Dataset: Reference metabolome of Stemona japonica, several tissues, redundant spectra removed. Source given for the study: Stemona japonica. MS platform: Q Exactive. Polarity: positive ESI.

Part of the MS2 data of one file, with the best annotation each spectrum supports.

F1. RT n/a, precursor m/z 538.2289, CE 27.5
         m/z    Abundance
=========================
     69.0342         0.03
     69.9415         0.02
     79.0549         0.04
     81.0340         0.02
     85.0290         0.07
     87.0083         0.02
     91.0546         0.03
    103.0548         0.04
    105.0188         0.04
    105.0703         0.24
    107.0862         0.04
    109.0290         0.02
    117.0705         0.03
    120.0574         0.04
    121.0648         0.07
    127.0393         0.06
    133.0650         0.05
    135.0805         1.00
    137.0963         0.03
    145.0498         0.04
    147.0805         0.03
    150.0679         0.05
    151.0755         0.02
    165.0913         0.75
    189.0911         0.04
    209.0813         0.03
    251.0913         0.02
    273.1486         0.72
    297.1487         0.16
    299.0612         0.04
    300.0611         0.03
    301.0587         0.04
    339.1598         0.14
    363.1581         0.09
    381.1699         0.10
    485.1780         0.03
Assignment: Likely formula C26H32O11 ([M+NH4]+, ion C26H36NO11+). Confidence 0.96.

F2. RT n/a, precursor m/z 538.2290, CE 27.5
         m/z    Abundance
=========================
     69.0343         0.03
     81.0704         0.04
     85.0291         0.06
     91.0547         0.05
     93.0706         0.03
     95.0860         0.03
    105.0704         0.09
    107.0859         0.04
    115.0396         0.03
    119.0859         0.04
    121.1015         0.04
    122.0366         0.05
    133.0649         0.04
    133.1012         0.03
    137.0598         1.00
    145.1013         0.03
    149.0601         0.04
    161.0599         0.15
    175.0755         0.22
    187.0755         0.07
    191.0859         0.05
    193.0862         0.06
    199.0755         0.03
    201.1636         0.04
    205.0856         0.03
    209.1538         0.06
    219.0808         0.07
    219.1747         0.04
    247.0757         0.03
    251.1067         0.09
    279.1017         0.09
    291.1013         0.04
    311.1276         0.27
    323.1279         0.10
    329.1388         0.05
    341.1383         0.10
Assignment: C26H32O11, [M+NH4]+: Dehydrodiconiferyl alcohol 4-O-beta-D-glucopyranoside or an isomer (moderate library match). COc1cc(C2Oc3c(OC)cc(C=CCO)cc3C2CO)ccc1OC1OC(CO)C(O)C(O)C1O. Belongs to Phenylpropanoids and polyketides > 2-arylbenzofuran flavonoids.

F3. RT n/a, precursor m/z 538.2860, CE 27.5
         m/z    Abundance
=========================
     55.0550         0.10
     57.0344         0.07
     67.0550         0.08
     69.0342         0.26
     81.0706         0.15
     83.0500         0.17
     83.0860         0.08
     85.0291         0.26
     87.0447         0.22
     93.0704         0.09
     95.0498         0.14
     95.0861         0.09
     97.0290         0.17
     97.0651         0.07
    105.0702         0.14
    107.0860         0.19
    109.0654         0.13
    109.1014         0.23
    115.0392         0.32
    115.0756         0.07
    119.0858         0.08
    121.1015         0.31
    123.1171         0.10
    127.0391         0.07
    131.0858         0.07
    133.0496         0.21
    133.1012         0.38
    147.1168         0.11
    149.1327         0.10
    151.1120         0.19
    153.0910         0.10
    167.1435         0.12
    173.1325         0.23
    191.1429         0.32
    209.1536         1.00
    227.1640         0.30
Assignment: Likely formula C24H40O12 ([M+NH4]+, ion C24H44NO12+). Confidence 0.97.

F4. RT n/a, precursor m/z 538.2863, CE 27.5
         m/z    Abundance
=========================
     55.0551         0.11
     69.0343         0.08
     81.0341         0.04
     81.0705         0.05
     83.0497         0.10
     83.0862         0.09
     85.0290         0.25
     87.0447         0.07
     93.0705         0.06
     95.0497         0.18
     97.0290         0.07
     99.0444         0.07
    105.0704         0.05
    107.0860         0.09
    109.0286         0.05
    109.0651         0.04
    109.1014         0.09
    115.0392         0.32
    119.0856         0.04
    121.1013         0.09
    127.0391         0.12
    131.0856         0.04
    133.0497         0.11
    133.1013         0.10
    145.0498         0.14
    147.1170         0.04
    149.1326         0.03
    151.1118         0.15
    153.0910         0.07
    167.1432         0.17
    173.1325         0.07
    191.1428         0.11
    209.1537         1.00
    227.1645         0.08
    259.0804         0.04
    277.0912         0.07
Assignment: Level 3: related to the [M+NH4]+ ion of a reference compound, CC(O)C=CC1C(C)CC(OC2OC(COC3OCC(O)(CO)C3O)C(O)C(O)C2O)CC1(C)C, with +O -H2 (+13.9793 Da). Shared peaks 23, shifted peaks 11. So [M+NH4]+ of C24H40O12. The link is tentative.

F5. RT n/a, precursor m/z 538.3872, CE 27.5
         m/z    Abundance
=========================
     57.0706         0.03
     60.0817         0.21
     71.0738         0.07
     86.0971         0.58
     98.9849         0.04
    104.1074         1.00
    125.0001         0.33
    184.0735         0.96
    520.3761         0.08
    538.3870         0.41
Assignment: lysophosphatidylcholine; LPC 19:0; C27H56NO7P; [M+H]+.

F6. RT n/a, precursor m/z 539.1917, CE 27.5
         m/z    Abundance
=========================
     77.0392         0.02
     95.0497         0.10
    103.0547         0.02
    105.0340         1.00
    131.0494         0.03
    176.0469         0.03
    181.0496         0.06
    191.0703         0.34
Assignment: Level 4: C29H30O10 | [M+H]+.

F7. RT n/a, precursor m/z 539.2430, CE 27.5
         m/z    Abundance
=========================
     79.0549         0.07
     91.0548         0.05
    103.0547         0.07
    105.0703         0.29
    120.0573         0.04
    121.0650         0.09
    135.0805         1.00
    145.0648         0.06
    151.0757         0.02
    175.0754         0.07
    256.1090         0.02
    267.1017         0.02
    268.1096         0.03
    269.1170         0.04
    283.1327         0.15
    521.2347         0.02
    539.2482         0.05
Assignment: The ion is best explained as C34H35O6+.

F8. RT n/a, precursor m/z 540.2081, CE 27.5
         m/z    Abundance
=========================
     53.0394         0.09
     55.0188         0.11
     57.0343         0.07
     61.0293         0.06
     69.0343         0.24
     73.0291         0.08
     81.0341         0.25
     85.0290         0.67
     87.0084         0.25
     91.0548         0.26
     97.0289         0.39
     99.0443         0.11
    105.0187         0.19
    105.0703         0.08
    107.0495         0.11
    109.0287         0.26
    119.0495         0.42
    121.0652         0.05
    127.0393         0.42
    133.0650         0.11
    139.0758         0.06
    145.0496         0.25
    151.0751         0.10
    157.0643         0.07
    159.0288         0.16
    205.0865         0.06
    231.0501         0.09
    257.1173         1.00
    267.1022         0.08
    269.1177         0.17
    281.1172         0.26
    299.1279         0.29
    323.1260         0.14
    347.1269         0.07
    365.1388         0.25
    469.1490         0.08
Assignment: Likely formula C25H30O12 ([M+NH4]+, ion C25H34NO12+). Confidence 0.98.

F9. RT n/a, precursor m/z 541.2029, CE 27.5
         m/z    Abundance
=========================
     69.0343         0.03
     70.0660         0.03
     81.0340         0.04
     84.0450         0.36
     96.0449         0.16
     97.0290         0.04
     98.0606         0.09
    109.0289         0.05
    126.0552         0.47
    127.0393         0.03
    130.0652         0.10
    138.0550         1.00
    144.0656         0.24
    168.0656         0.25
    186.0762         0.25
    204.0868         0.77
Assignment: The ion is C24H33N2O12+. Confidence 0.90.

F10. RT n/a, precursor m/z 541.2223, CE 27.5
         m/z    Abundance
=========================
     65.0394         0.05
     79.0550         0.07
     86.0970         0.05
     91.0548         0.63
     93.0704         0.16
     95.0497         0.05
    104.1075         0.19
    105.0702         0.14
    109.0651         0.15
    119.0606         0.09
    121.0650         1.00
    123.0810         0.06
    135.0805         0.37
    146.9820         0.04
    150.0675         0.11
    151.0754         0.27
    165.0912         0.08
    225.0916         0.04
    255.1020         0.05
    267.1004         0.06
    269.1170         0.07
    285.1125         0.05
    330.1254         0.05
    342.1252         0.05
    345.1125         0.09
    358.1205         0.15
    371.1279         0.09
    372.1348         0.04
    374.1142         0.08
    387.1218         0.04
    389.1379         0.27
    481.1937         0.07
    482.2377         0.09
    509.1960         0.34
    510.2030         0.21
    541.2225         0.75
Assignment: Formula C33H32O7 ([M+H]+), rings plus double bonds: 18. No structure assigned.

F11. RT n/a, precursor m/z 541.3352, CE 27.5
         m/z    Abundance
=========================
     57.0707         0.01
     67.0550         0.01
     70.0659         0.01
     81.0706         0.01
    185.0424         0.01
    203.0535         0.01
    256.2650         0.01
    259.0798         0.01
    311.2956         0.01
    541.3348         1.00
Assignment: Unassigned.

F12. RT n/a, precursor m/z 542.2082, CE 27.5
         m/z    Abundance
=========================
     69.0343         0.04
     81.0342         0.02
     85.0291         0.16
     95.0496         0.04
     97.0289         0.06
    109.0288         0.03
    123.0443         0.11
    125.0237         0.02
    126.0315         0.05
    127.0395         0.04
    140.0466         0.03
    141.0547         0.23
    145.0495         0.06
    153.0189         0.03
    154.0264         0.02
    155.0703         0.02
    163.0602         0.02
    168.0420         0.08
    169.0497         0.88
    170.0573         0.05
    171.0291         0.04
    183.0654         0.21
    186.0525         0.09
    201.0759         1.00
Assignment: Likely formula C21H32O15 ([M+NH4]+, ion C21H36NO15+). Likely class: Organooxygen compounds. Confidence 0.98.
Possible structures for C21H32O15 [M+NH4]+ (probability): 13% COc1cc(OC2OC(CO)C(O)C(O)C2O)c(OC)c(OC)c1OC1OC(CO)C(O)C(O)C1O (in silico) | 3% COc1cc(OC)c(OC2OC(CO)C(O)C(O)C2O)c(OC)c1OC1OC(CO)C(O)C(O)C1O (in silico) | 84% none of these

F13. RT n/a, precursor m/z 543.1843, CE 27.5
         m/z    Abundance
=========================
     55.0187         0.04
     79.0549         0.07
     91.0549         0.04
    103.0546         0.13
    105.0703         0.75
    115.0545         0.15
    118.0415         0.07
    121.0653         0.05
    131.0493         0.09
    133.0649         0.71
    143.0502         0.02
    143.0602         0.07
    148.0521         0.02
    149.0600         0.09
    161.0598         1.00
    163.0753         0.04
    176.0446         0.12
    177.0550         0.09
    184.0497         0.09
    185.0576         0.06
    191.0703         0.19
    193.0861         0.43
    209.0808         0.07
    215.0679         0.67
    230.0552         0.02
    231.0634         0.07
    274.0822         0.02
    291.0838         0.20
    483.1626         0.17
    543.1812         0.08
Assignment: Likely formula C26H32O11 ([M+Na]+, ion C26H32NaO11+). Confidence 0.99.
Possible structures for C26H32O11 [M+Na]+ (probability): 13% COc1cc(C(O)C(COC(C)=O)Oc2c(OC)cc(C=CCOC(C)=O)cc2OC)cc(OC)c1O (in silico) | 87% none of these

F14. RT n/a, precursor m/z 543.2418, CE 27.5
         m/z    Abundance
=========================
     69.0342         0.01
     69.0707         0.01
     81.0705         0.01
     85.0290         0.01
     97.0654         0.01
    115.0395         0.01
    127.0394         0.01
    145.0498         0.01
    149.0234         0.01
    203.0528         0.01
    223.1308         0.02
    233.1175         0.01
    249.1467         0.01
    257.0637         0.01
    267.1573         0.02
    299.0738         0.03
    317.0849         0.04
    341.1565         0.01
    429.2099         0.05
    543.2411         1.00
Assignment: Likely formula C24H40O12 ([M+Na]+, ion C24H40NaO12+). Confidence 0.97.

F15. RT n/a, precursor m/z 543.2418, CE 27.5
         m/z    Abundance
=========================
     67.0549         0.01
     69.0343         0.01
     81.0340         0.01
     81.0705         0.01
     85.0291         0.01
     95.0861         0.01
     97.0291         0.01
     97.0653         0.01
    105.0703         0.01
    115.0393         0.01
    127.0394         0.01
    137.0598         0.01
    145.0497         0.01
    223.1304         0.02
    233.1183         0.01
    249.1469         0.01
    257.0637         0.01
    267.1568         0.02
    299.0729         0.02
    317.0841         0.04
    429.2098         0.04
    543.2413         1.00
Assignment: Likely formula C24H40O12 ([M+Na]+, ion C24H40NaO12+). Confidence 0.97.

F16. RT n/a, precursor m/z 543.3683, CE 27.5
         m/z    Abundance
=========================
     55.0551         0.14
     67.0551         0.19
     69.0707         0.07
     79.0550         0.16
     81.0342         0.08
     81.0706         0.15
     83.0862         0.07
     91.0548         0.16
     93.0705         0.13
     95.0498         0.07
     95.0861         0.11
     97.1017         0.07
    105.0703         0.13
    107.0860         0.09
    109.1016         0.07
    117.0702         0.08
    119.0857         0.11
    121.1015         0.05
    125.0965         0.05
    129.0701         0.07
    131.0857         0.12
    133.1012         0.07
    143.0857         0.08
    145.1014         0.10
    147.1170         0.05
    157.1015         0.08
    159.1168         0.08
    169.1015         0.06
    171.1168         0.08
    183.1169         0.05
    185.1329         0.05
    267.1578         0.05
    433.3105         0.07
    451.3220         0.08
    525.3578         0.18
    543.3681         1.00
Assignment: The ion is C33H51O6+. Confidence 0.98.

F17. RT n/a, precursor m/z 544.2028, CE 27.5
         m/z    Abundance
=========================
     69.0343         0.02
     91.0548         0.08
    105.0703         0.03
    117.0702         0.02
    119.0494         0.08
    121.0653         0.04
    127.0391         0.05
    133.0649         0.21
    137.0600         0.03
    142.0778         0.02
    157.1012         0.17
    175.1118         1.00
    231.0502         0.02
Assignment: Formula only (level 4): C24H30O13, [M+NH4]+.

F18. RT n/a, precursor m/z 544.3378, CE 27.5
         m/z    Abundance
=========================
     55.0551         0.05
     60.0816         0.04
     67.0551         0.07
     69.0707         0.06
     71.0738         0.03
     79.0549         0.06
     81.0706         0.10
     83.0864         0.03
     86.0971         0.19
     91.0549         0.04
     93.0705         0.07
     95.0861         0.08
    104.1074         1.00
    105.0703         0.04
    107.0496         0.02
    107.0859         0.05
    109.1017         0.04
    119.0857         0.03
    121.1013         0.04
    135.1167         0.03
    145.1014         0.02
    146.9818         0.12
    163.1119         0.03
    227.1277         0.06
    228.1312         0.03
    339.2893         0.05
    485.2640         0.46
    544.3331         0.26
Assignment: C26H52NO7P, [M+Na]+: LPC 18:1 or an isomer (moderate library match). (lysophosphatidylcholine)
